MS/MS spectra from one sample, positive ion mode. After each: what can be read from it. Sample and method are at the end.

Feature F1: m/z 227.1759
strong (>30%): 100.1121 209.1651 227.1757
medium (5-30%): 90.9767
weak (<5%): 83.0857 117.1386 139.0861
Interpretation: Composition C12H23N2O2+; not identified further. Estimated probability 1.00. Eluted at 308 s.
Fragment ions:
100.1121: C6H14N+
209.1651: C12H21N2O+
227.1757: C12H23N2O2+ (precursor)

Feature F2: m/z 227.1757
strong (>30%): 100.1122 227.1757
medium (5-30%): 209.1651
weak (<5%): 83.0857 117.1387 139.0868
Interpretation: Composition C12H23N2O2+; not identified further. Estimated probability 1.00. Eluted at 354 s.
Fragment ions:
100.1122: C6H14N+
209.1651: C12H21N2O+
227.1757: C12H23N2O2+ (precursor)

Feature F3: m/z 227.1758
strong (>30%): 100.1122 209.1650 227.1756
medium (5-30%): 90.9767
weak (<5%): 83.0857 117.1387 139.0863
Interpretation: Composition C12H23N2O2+; not identified further. Estimated probability 1.00. Eluted at 318 s.
Fragment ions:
83.0857: C6H11+
100.1122: C6H14N+
209.1650: C12H21N2O+
227.1756: C12H23N2O2+ (precursor)

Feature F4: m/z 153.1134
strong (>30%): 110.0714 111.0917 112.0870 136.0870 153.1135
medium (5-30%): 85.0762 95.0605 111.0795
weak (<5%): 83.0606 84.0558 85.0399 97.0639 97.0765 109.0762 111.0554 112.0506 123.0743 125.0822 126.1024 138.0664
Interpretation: Composition C7H13N4+; not identified further. Estimated probability 1.00. Eluted at 367 s.
Fragment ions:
85.0762: C4H9N2+
95.0605: C5H7N2+
109.0762: C6H9N2+
110.0714: C5H8N3+
111.0917: C6H11N2+
112.0870: C5H10N3+
136.0870: C7H10N3+
153.1135: C7H13N4+ (precursor)

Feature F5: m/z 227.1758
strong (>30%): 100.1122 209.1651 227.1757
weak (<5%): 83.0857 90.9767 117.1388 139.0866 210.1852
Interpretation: Composition C12H23N2O2+; not identified further. Estimated probability 1.00. Eluted at 334 s.
Fragment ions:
100.1122: C6H14N+
209.1651: C12H21N2O+
227.1757: C12H23N2O2+ (precursor)

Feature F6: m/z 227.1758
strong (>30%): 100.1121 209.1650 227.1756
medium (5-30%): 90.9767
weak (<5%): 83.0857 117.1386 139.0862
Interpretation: Composition C12H23N2O2+; not identified further. Estimated probability 1.00. Eluted at 288 s.
Fragment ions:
83.0857: C6H11+
100.1121: C6H14N+
209.1650: C12H21N2O+
227.1756: C12H23N2O2+ (precursor)

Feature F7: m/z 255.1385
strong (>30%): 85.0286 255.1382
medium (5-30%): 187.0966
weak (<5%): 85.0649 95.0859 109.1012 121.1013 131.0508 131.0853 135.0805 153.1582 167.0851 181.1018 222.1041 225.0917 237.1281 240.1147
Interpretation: Ion formula probably C17H19O2+. Estimated probability 0.60. Eluted at 352 s.
Fragment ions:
85.0286: C4H5O2+
255.1382: C17H19O2+ (precursor)

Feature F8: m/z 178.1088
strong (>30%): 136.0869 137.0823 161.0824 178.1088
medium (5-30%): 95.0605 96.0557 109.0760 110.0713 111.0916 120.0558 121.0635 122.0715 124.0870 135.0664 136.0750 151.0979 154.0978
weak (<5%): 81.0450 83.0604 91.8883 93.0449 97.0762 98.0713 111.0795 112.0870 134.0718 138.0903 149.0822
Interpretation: Composition C8H12N5+; not identified further. Estimated probability 1.00. Eluted at 365 s.
Fragment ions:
95.0605: C5H7N2+
96.0557: C4H6N3+
98.0713: C4H8N3+
109.0760: C6H9N2+
110.0713: C5H8N3+
111.0916: C6H11N2+
120.0558: C6H6N3+
122.0715: C6H8N3+
124.0870: C6H10N3+
135.0664: C6H7N4+
136.0869: C7H10N3+
137.0823: C6H9N4+
151.0979: C7H11N4+
161.0824: C8H9N4+
178.1088: C8H12N5+ (precursor)

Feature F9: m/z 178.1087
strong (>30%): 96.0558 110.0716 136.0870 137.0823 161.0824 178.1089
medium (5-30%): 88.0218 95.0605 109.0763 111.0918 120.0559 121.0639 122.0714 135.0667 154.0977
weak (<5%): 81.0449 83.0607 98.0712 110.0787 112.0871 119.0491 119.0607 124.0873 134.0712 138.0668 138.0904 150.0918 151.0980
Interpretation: Composition C8H12N5+; not identified further. Estimated probability 1.00. Eluted at 359 s.
Fragment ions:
95.0605: C5H7N2+
96.0558: C4H6N3+
109.0763: C6H9N2+
110.0716: C5H8N3+
111.0918: C6H11N2+
112.0871: C5H10N3+
120.0559: C6H6N3+
122.0714: C6H8N3+
124.0873: C6H10N3+
134.0712: C7H8N3+
135.0667: C6H7N4+
136.0870: C7H10N3+
137.0823: C6H9N4+
151.0980: C7H11N4+
161.0824: C8H9N4+
178.1089: C8H12N5+ (precursor)

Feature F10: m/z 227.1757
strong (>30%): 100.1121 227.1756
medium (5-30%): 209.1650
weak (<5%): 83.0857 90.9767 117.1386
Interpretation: Composition C12H23N2O2+; not identified further. Estimated probability 1.00. Eluted at 349 s.
Fragment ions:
100.1121: C6H14N+
209.1650: C12H21N2O+
227.1756: C12H23N2O2+ (precursor)

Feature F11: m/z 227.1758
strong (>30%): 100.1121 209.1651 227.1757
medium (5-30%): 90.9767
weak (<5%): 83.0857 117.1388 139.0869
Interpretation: Composition C12H23N2O2+; not identified further. Estimated probability 1.00. Eluted at 344 s.
Fragment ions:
100.1121: C6H14N+
209.1651: C12H21N2O+
227.1757: C12H23N2O2+ (precursor)

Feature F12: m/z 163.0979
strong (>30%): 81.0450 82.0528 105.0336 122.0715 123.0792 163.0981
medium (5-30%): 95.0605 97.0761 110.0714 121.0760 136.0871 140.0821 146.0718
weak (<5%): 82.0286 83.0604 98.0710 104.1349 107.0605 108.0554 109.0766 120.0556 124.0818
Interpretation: Composition C8H11N4+; not identified further. Estimated probability 1.00. Eluted at 359 s.
Fragment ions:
81.0450: C4H5N2+
95.0605: C5H7N2+
97.0761: C5H9N2+
110.0714: C5H8N3+
121.0760: C7H9N2+
122.0715: C6H8N3+
123.0792: C6H9N3+•
136.0871: C7H10N3+
146.0718: C8H8N3+
163.0981: C8H11N4+ (precursor)

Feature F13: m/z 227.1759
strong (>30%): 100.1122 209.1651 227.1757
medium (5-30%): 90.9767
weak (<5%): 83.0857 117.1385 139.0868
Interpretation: Composition C12H23N2O2+; not identified further. Estimated probability 1.00. Eluted at 293 s.
Fragment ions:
100.1122: C6H14N+
209.1651: C12H21N2O+
227.1757: C12H23N2O2+ (precursor)

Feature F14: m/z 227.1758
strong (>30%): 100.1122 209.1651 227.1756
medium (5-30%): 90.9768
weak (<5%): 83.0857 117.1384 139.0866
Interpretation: Composition C12H23N2O2+; not identified further. Estimated probability 1.00. Eluted at 283 s.
Fragment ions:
83.0857: C6H11+
100.1122: C6H14N+
209.1651: C12H21N2O+
227.1756: C12H23N2O2+ (precursor)

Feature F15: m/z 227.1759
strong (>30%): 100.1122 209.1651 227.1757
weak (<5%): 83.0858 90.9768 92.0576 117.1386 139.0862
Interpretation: Composition C12H23N2O2+; not identified further. Estimated probability 1.00. Eluted at 329 s.
Fragment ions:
100.1122: C6H14N+
209.1651: C12H21N2O+
227.1757: C12H23N2O2+ (precursor)

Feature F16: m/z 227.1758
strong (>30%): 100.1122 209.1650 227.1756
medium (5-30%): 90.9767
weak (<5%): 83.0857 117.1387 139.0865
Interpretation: Composition C12H23N2O2+; not identified further. Estimated probability 1.00. Eluted at 339 s.
Fragment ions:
100.1122: C6H14N+
209.1650: C12H21N2O+
227.1756: C12H23N2O2+ (precursor)

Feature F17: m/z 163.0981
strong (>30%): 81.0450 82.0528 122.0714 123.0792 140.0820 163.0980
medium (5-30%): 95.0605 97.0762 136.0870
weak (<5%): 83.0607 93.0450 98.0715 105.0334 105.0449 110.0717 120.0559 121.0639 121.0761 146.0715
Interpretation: Composition C8H11N4+; not identified further. Estimated probability 1.00. Eluted at 365 s.
Fragment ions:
81.0450: C4H5N2+
95.0605: C5H7N2+
97.0762: C5H9N2+
110.0717: C5H8N3+
122.0714: C6H8N3+
123.0792: C6H9N3+•
136.0870: C7H10N3+
146.0715: C8H8N3+
163.0980: C8H11N4+ (precursor)

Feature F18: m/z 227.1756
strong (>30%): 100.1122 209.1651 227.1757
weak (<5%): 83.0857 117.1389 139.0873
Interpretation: Composition C12H23N2O2+; not identified further. Estimated probability 1.00. Eluted at 365 s.
Fragment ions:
100.1122: C6H14N+
209.1651: C12H21N2O+
227.1757: C12H23N2O2+ (precursor)

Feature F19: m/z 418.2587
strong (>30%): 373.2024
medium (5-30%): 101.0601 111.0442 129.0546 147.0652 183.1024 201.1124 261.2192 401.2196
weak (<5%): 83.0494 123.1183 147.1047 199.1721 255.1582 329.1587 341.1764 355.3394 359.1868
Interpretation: Ion formula probably C24H36NO5+. This ion alone may not settle the call. Estimated probability 0.59. Eluted at 358 s.
Fragment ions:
101.0601: C5H9O2+
111.0442: C6H7O2+
129.0546: C6H9O3+
147.0652: C6H11O4+
183.1024: C10H15O3+
201.1124: C10H17O4+
373.2024: C22H29O5+

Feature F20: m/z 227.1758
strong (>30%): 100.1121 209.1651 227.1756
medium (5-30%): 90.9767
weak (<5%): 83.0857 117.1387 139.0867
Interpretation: Composition C12H23N2O2+; not identified further. Estimated probability 1.00. Eluted at 324 s.
Fragment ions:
100.1121: C6H14N+
209.1651: C12H21N2O+
227.1756: C12H23N2O2+ (precursor)

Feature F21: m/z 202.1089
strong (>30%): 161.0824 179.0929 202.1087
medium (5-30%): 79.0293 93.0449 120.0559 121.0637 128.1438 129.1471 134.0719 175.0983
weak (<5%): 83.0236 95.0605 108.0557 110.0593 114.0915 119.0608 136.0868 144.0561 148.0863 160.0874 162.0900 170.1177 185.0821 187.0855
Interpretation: Composition C10H12N5+; not identified further. Estimated probability 0.99. Eluted at 364 s.
Fragment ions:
79.0293: C4H3N2+
93.0449: C5H5N2+
120.0559: C6H6N3+
134.0719: C7H8N3+
161.0824: C8H9N4+
175.0983: C9H11N4+
202.1087: C10H12N5+ (precursor)

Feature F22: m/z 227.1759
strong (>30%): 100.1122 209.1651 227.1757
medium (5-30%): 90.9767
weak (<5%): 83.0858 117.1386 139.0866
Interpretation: Composition C12H23N2O2+; not identified further. Estimated probability 1.00. Eluted at 313 s.
Fragment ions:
100.1122: C6H14N+
209.1651: C12H21N2O+
227.1757: C12H23N2O2+ (precursor)

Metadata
Instrument: Q Exactive
Study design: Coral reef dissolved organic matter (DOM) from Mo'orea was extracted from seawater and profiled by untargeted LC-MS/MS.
Method: Q Exactive LC-MS/MS, PPL extract
Run type: blank
Data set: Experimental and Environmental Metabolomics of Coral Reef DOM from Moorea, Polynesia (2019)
